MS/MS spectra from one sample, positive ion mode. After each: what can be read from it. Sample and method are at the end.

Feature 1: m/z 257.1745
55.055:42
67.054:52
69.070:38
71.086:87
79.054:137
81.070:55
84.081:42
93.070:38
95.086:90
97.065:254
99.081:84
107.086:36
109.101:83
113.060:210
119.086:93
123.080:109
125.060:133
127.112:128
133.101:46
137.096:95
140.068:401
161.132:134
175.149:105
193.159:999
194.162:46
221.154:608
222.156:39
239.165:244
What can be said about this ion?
Likely formula C14H24O4 ([M+H]+, ion C14H25O4+). Elutes at 3.7 min.
Peak formulas, by exact mass: 55.055: C4H7+; 67.054: C5H7+; 71.086: C5H11+; 79.054: C6H7+; 81.070: C6H9+; 95.086: C7H11+; 97.065: C6H9O+; 99.081: C6H11O+; 109.101: C8H13+; 113.060: C6H9O2+; 119.086: C9H11+; 123.080: C8H11O+; 125.060: C7H9O2+; 127.112: C8H15O+; 133.101: C10H13+; 137.096: C9H13O+; 161.132: C12H17+; 175.149: C13H19+; 193.159: C13H21O+; 221.154: C14H21O2+; 239.165: C14H23O3+

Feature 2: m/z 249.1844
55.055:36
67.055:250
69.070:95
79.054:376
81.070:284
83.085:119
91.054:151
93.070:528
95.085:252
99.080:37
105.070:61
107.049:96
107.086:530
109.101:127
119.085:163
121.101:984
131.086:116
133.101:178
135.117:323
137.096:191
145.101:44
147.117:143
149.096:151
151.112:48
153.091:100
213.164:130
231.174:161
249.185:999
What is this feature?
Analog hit: FA 18:3;O | [M+H-H2O]+ | delta -28.0313 | -C2H4. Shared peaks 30, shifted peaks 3. That gives C16H25O2+. The scaffold is a hypothesis. Elutes at 4.5 min.
Peak formulas, by exact mass: 55.055: C4H7+; 67.055: C5H7+; 69.070: C5H9+; 79.054: C6H7+; 81.070: C6H9+; 83.085: C6H11+; 91.054: C7H7+; 93.070: C7H9+; 95.085: C7H11+; 105.070: C8H9+; 107.049: C7H7O+; 107.086: C8H11+; 109.101: C8H13+; 119.085: C9H11+; 121.101: C9H13+; 131.086: C10H11+; 133.101: C10H13+; 135.117: C10H15+; 137.096: C9H13O+; 145.101: C11H13+; 147.117: C11H15+; 149.096: C10H13O+; 213.164: C16H21+; 231.174: C16H23O+; 249.185: precursor

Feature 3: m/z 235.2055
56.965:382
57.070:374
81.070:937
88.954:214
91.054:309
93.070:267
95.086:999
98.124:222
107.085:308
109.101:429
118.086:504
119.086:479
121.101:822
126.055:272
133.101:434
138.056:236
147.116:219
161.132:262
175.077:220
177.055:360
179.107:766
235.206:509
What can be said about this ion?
The ion is C16H27O+. Elutes at 4.6 min.
Peak formulas, by exact mass: 57.070: C4H9+; 81.070: C6H9+; 91.054: C7H7+; 93.070: C7H9+; 95.086: C7H11+; 107.085: C8H11+; 109.101: C8H13+; 119.086: C9H11+; 121.101: C9H13+; 133.101: C10H13+; 147.116: C11H15+; 161.132: C12H17+; 235.206: precursor
Chance of each structure for C16H26O [M+H]+: COC1(C)CCC2C(C3=C(C)CCC31)C2(C)C 10%; other 90%

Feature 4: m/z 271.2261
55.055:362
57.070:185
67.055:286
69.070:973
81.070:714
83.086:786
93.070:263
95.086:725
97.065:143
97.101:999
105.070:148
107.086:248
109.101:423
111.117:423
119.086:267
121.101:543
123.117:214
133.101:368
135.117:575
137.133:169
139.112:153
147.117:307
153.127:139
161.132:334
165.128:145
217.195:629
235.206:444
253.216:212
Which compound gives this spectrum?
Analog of FA 16:1; mass difference +15.9949, +O. (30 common, 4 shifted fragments) Ion C16H31O3+, neutral C16H30O3. Reads as an extra oxygen (hydroxylated or oxidized form). The scaffold is a hypothesis. Elutes at 4.6 min.
Peak formulas, by exact mass: 55.055: C4H7+; 57.070: C4H9+; 67.055: C5H7+; 69.070: C5H9+; 81.070: C6H9+; 83.086: C6H11+; 93.070: C7H9+; 95.086: C7H11+; 97.065: C6H9O+; 97.101: C7H13+; 107.086: C8H11+; 109.101: C8H13+; 111.117: C8H15+; 121.101: C9H13+; 123.117: C9H15+; 135.117: C10H15+; 137.133: C10H17+; 139.112: C9H15O+; 153.127: C10H17O+; 235.206: C16H27O+; 253.216: C16H29O2+

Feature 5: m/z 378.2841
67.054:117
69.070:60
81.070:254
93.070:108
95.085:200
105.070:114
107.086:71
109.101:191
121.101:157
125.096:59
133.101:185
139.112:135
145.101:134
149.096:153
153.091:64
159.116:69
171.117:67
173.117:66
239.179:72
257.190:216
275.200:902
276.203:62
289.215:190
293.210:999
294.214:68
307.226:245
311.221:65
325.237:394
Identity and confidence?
Likely formula C19H36O6 ([M+NH4]+, ion C19H40NO6+). Likely class: Fatty Acyls. Elutes at 5.0 min.
Peak formulas, by exact mass: 67.054: C5H7+; 69.070: C5H9+; 81.070: C6H9+; 93.070: C7H9+; 95.085: C7H11+; 105.070: C8H9+; 107.086: C8H11+; 109.101: C8H13+; 121.101: C9H13+; 125.096: C8H13O+; 133.101: C10H13+; 139.112: C9H15O+; 145.101: C11H13+; 149.096: C10H13O+; 153.091: C9H13O2+; 159.116: C12H15+; 171.117: C13H15+; 173.117: C9H17O3+; 275.200: C18H27O2+; 289.215: C19H29O2+; 293.210: C18H29O3+; 307.226: C19H31O3+; 311.221: C18H31O4+; 325.237: C19H33O4+

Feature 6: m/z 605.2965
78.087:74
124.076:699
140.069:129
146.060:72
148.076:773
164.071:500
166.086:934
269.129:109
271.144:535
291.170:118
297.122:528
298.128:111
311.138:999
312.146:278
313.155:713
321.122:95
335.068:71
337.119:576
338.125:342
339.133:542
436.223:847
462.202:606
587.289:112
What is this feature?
Likely formula C33H40N4O7 ([M+H]+, ion C33H41N4O7+). Likely class: Tetrapyrroles and derivatives. Elutes at 4.3 min.
Peak formulas, by exact mass: 124.076: C7H10NO+; 140.069: C5H8N4O+•; 146.060: C9H8NO+; 148.076: C9H10NO+; 164.071: C9H10NO2+; 166.086: C9H12NO2+; 269.129: C16H17N2O2+; 271.144: C16H19N2O2+; 291.170: C16H23N2O3+; 297.122: C17H17N2O3+; 311.138: C18H19N2O3+; 312.146: C18H20N2O3+•; 313.155: C18H21N2O3+; 321.122: C19H17N2O3+; 337.119: C19H17N2O4+; 338.125: C16H20NO7+; 339.133: C19H19N2O4+; 436.223: C25H30N3O4+; 462.202: C26H28N3O5+; 587.289: C33H39N4O6+

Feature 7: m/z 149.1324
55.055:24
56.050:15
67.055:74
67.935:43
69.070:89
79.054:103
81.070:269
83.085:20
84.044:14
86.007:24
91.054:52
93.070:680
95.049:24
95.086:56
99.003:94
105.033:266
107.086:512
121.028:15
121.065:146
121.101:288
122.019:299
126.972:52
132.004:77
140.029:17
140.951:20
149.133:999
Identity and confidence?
The ion is C11H17+. Elutes at 4.4 min.
Peak formulas, by exact mass: 67.055: C5H7+; 69.070: C5H9+; 79.054: C6H7+; 81.070: C6H9+; 91.054: C7H7+; 93.070: C7H9+; 95.086: C7H11+; 107.086: C8H11+; 121.101: C9H13+; 149.133: precursor

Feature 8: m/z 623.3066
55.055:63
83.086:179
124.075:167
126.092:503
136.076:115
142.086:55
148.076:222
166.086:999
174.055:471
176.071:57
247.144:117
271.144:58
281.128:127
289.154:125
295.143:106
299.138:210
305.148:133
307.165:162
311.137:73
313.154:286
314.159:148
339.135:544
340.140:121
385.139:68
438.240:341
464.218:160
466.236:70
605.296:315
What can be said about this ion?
Likely formula C33H42N4O8 ([M+H]+, ion C33H43N4O8+). Likely class: Tetrapyrroles and derivatives. Elutes at 3.8 min.
Peak formulas, by exact mass: 55.055: C4H7+; 83.086: C6H11+; 124.075: C7H10NO+; 126.092: C7H12NO+; 136.076: C8H10NO+; 142.086: C7H12NO2+; 148.076: C9H10NO+; 166.086: C9H12NO2+; 174.055: C10H8NO2+; 176.071: C10H10NO2+; 247.144: C14H19N2O2+; 271.144: C16H19N2O2+; 281.128: C17H17N2O2+; 289.154: C16H21N2O3+; 295.143: C18H19N2O2+; 299.138: C17H19N2O3+; 305.148: C16H21N2O4+; 307.165: C16H23N2O4+; 313.154: C18H21N2O3+; 314.159: C15H24NO6+; 339.135: C19H19N2O4+; 385.139: C20H21N2O6+; 438.240: C25H32N3O4+; 464.218: C26H30N3O5+; 605.296: C33H41N4O7+

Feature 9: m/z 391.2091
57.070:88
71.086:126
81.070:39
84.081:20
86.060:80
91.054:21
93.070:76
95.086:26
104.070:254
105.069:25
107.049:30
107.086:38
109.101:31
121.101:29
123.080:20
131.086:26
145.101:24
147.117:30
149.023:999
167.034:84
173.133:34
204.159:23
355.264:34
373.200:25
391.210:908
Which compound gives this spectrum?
Likely formula C20H32O6 ([M+Na]+, ion C20H32NaO6+). Elutes at 3.9 min.
Peak formulas, by exact mass: 57.070: C4H9+; 71.086: C5H11+; 93.070: C7H9+; 149.023: C8H5O3+; 167.034: C8H7O4+; 391.210: precursor

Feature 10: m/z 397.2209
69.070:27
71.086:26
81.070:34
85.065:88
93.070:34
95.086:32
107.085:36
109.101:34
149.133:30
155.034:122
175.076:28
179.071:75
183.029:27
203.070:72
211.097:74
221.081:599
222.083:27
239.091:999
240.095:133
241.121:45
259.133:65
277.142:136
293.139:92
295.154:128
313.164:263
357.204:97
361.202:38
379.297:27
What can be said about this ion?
Likely formula C21H32O7 ([M+H]+, ion C21H33O7+). Elutes at 4.8 min.
Peak formulas, by exact mass: 85.065: C5H9O+; 155.034: C7H7O4+; 179.071: C10H11O3+; 203.070: C12H11O3+; 211.097: C11H15O4+; 221.081: C12H13O4+; 239.091: C12H15O5+; 277.142: C16H21O4+; 293.139: C16H21O5+; 295.154: C16H23O5+; 313.164: C16H25O6+

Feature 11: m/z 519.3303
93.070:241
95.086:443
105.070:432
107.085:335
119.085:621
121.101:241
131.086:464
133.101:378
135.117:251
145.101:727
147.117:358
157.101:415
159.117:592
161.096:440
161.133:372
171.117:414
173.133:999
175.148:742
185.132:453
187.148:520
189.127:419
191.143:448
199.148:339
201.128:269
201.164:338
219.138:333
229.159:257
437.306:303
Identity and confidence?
Likely formula C30H46O7 ([M+H]+, ion C30H47O7+). Elutes at 4.1 min.
Peak formulas, by exact mass: 93.070: C7H9+; 95.086: C7H11+; 105.070: C8H9+; 107.085: C8H11+; 119.085: C9H11+; 121.101: C9H13+; 131.086: C10H11+; 133.101: C10H13+; 135.117: C10H15+; 145.101: C11H13+; 147.117: C11H15+; 157.101: C12H13+; 159.117: C12H15+; 161.096: C11H13O+; 161.133: C12H17+; 171.117: C13H15+; 173.133: C13H17+; 175.148: C13H19+; 185.132: C14H17+; 187.148: C14H19+; 189.127: C13H17O+; 191.143: C13H19O+; 199.148: C15H19+; 201.128: C14H17O+; 201.164: C15H21+; 219.138: C14H19O2+; 229.159: C16H21O+; 437.306: C29H41O3+

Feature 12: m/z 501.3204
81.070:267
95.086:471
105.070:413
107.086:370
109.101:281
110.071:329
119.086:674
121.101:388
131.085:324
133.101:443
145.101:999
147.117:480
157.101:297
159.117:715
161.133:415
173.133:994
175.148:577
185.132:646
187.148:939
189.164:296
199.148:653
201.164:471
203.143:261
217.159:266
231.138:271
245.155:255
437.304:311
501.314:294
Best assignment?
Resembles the [M+H]+ spectrum of Bridgesigenin A (CC1(CO)CC2C3=CCC4C5(C)CCC(O)C(C)(C)C5CCC4(C)C3(C)C3CC2(CC1O)C(=O)O3, m/z 487.3418); the precursor differs by +O -H2. 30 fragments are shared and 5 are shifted. That gives C30H44O6 ([M+H]+). The scaffold is a hypothesis. Elutes at 4.3 min.
Peak formulas, by exact mass: 105.070: C8H9+; 107.086: C8H11+; 109.101: C8H13+; 119.086: C9H11+; 121.101: C9H13+; 131.085: C10H11+; 133.101: C10H13+; 145.101: C11H13+; 147.117: C11H15+; 157.101: C12H13+; 159.117: C12H15+; 161.133: C12H17+; 173.133: C13H17+; 175.148: C13H19+; 185.132: C14H17+; 187.148: C14H19+; 189.164: C14H21+; 199.148: C15H19+; 201.164: C15H21+; 203.143: C14H19O+; 217.159: C15H21O+; 231.138: C15H19O2+; 245.155: C16H21O2+; 437.304: C29H41O3+

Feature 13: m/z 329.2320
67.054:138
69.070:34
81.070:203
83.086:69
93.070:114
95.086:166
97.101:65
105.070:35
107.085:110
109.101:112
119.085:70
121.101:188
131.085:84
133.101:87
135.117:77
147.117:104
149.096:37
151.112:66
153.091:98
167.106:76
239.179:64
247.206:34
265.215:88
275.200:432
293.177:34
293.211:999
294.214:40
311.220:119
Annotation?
The ion is C18H33O5+. Likely class: Fatty Acyls. Elutes at 4.3 min.
Peak formulas, by exact mass: 67.054: C5H7+; 81.070: C6H9+; 83.086: C6H11+; 93.070: C7H9+; 95.086: C7H11+; 97.101: C7H13+; 107.085: C8H11+; 109.101: C8H13+; 119.085: C9H11+; 121.101: C9H13+; 131.085: C10H11+; 133.101: C10H13+; 135.117: C10H15+; 147.117: C11H15+; 151.112: C10H15O+; 153.091: C9H13O2+; 167.106: C10H15O2+; 239.179: C18H23+; 265.215: C17H29O2+; 275.200: C18H27O2+; 293.211: C18H29O3+

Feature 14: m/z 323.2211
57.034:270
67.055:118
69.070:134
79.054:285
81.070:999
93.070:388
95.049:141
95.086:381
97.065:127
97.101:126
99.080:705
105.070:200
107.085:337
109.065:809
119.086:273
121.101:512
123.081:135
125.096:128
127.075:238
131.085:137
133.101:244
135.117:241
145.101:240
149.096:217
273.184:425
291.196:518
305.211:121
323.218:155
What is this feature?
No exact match. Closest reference: FA 18:3;O2 ([M+H-H2O]+ 293.2111), shifted by +30.0106 (+CH2O). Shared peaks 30, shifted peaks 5. That gives C19H31O4+. Treat the relationship as a lead only. Elutes at 4.2 min.
Peak formulas, by exact mass: 57.034: C3H5O+; 67.055: C5H7+; 69.070: C5H9+; 79.054: C6H7+; 81.070: C6H9+; 93.070: C7H9+; 95.049: C6H7O+; 95.086: C7H11+; 97.065: C6H9O+; 97.101: C7H13+; 99.080: C6H11O+; 105.070: C8H9+; 107.085: C8H11+; 109.065: C7H9O+; 119.086: C9H11+; 121.101: C9H13+; 123.081: C8H11O+; 125.096: C8H13O+; 127.075: C7H11O2+; 131.085: C10H11+; 133.101: C10H13+; 135.117: C10H15+; 145.101: C11H13+; 149.096: C10H13O+; 305.211: C19H29O3+

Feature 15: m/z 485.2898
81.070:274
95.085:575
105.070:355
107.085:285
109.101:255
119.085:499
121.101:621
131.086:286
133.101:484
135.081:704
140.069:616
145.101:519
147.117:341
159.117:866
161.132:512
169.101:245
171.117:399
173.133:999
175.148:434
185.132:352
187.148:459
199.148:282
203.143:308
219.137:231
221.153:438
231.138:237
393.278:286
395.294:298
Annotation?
The ion is C29H41O6+. Elutes at 4.3 min.
Peak formulas, by exact mass: 81.070: C6H9+; 95.085: C7H11+; 105.070: C8H9+; 107.085: C8H11+; 109.101: C8H13+; 119.085: C9H11+; 121.101: C9H13+; 131.086: C10H11+; 133.101: C10H13+; 135.081: C9H11O+; 145.101: C11H13+; 147.117: C11H15+; 159.117: C12H15+; 161.132: C12H17+; 169.101: C13H13+; 171.117: C13H15+; 173.133: C13H17+; 175.148: C13H19+; 185.132: C14H17+; 187.148: C14H19+; 199.148: C15H19+; 203.143: C14H19O+; 219.137: C14H19O2+; 221.153: C14H21O2+; 231.138: C15H19O2+; 393.278: C27H37O2+; 395.294: C27H39O2+

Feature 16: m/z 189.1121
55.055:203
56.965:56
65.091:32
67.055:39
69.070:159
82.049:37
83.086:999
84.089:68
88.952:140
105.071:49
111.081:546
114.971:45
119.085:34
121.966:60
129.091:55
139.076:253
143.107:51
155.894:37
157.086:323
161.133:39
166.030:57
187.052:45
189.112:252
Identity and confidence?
The ion is C9H17O4+. Elutes at 3.6 min.
Peak formulas, by exact mass: 55.055: C4H7+; 69.070: C5H9+; 83.086: C6H11+; 105.071: C8H9+; 111.081: C7H11O+; 129.091: C7H13O2+; 139.076: C8H11O2+; 143.107: C8H15O2+; 157.086: C8H13O3+; 189.112: precursor

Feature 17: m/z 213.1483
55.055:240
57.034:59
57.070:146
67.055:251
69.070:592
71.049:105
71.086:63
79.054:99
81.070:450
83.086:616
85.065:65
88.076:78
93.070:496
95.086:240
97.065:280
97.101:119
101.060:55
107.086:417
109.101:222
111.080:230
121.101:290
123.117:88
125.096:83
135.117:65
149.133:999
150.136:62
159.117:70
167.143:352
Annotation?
Neutral formula C12H22O4 ([M+H-H2O]+); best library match Dodecanedioic acid, SMILES O=C(O)CCCCCCCCCCC(=O)O. Chain, branch and double-bond positions are not determined. (Lipids and lipid-like molecules / Fatty Acyls). Elutes at 4.4 min.
Peak formulas, by exact mass: 55.055: C4H7+; 57.034: C3H5O+; 57.070: C4H9+; 67.055: C5H7+; 69.070: C5H9+; 71.049: C4H7O+; 71.086: C5H11+; 79.054: C6H7+; 81.070: C6H9+; 83.086: C6H11+; 85.065: C5H9O+; 93.070: C7H9+; 95.086: C7H11+; 97.065: C6H9O+; 97.101: C7H13+; 101.060: C5H9O2+; 107.086: C8H11+; 109.101: C8H13+; 111.080: C7H11O+; 121.101: C9H13+; 123.117: C9H15+; 125.096: C8H13O+; 135.117: C10H15+; 149.133: C11H17+; 159.117: C12H15+; 167.143: C11H19O+

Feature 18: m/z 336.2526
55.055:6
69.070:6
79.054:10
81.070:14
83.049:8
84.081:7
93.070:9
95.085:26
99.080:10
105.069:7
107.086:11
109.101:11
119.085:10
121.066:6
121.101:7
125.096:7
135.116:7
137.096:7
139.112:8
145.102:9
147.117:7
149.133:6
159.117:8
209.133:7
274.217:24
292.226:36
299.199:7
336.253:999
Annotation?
The ion is C20H34NO3+. Elutes at 4.0 min.
Peak formulas, by exact mass: 55.055: C4H7+; 69.070: C5H9+; 79.054: C6H7+; 81.070: C6H9+; 83.049: C5H7O+; 84.081: C5H10N+; 93.070: C7H9+; 95.085: C7H11+; 99.080: C6H11O+; 105.069: C8H9+; 107.086: C8H11+; 109.101: C8H13+; 119.085: C9H11+; 121.066: C8H9O+; 121.101: C9H13+; 125.096: C8H13O+; 135.116: C10H15+; 137.096: C9H13O+; 139.112: C9H15O+; 145.102: C11H13+; 147.117: C11H15+; 149.133: C11H17+; 159.117: C12H15+; 274.217: C18H28NO+; 292.226: C18H30NO2+; 336.253: precursor
Chance of each structure for C20H30O3 [M+NH4]+: Steviol, C=C1CC23CCC4C(C)(C(=O)O)CCCC4(C)C2CCC1(O)C3 20%; other 80%

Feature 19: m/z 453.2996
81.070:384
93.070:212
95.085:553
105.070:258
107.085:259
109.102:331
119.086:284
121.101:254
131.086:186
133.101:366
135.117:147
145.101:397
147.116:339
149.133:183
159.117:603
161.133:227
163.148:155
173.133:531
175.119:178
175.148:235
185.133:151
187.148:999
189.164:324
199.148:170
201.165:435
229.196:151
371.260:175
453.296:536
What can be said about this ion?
Not annotated. Elutes at 4.5 min.

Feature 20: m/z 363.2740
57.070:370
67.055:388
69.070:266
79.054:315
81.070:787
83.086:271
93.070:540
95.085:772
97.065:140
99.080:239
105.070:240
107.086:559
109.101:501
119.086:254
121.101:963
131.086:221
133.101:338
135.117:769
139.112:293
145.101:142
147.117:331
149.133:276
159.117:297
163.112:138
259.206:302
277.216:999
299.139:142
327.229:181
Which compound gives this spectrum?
Likely formula C19H38O6 ([M+H]+, ion C19H39O6+). Likely class: Fatty Acyls. Elutes at 4.2 min.
Peak formulas, by exact mass: 57.070: C4H9+; 67.055: C5H7+; 69.070: C5H9+; 79.054: C6H7+; 81.070: C6H9+; 83.086: C6H11+; 93.070: C7H9+; 95.085: C7H11+; 97.065: C6H9O+; 99.080: C6H11O+; 105.070: C8H9+; 107.086: C8H11+; 109.101: C8H13+; 119.086: C9H11+; 121.101: C9H13+; 131.086: C10H11+; 133.101: C10H13+; 135.117: C10H15+; 139.112: C9H15O+; 145.101: C11H13+; 147.117: C11H15+; 149.133: C11H17+; 159.117: C12H15+; 163.112: C11H15O+; 259.206: C18H27O+; 277.216: C18H29O2+

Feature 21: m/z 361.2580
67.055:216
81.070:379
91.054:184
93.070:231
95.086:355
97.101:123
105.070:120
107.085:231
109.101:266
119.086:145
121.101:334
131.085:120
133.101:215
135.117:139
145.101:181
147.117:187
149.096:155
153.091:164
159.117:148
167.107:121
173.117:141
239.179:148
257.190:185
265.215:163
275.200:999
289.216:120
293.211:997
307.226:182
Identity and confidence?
Likely formula C19H36O6 ([M+H]+, ion C19H37O6+). Likely class: Fatty Acyls. Elutes at 5.0 min.
Peak formulas, by exact mass: 67.055: C5H7+; 81.070: C6H9+; 91.054: C7H7+; 93.070: C7H9+; 95.086: C7H11+; 97.101: C7H13+; 105.070: C8H9+; 107.085: C8H11+; 109.101: C8H13+; 119.086: C9H11+; 121.101: C9H13+; 131.085: C10H11+; 133.101: C10H13+; 135.117: C10H15+; 145.101: C11H13+; 147.117: C11H15+; 149.096: C10H13O+; 153.091: C9H13O2+; 159.117: C12H15+; 167.107: C10H15O2+; 173.117: C9H17O3+; 257.190: C18H25O+; 265.215: C17H29O2+; 275.200: C18H27O2+; 289.216: C19H29O2+; 293.211: C18H29O3+; 307.226: C19H31O3+

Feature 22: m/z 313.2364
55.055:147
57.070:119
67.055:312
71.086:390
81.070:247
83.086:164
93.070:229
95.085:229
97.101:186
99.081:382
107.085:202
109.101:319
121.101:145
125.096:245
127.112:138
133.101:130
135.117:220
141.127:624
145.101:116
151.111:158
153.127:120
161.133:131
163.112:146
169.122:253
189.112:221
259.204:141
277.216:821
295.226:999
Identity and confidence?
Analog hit: FA 18:2;O | [M+H]+ | delta +15.9949 | +O. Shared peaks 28, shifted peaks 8. Likely C18H32O4, observed as [M+H]+. The link is tentative. Elutes at 4.8 min.
Peak formulas, by exact mass: 55.055: C4H7+; 57.070: C4H9+; 67.055: C5H7+; 71.086: C5H11+; 81.070: C6H9+; 83.086: C6H11+; 93.070: C7H9+; 95.085: C7H11+; 97.101: C7H13+; 99.081: C6H11O+; 107.085: C8H11+; 109.101: C8H13+; 121.101: C9H13+; 125.096: C8H13O+; 127.112: C8H15O+; 133.101: C10H13+; 135.117: C10H15+; 145.101: C11H13+; 151.111: C10H15O+; 153.127: C10H17O+; 161.133: C12H17+; 163.112: C11H15O+; 169.122: C10H17O2+; 277.216: C18H29O2+; 295.226: C18H31O3+

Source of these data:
Sample origin: Mus musculus
MS platform: Q Exactive
Preparation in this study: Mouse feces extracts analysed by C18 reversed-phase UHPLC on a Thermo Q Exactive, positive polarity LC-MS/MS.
Sample metadata: medium: normal chow diet; material: feces; genotype: wild type
Data set: SEED - Fpr1
Repository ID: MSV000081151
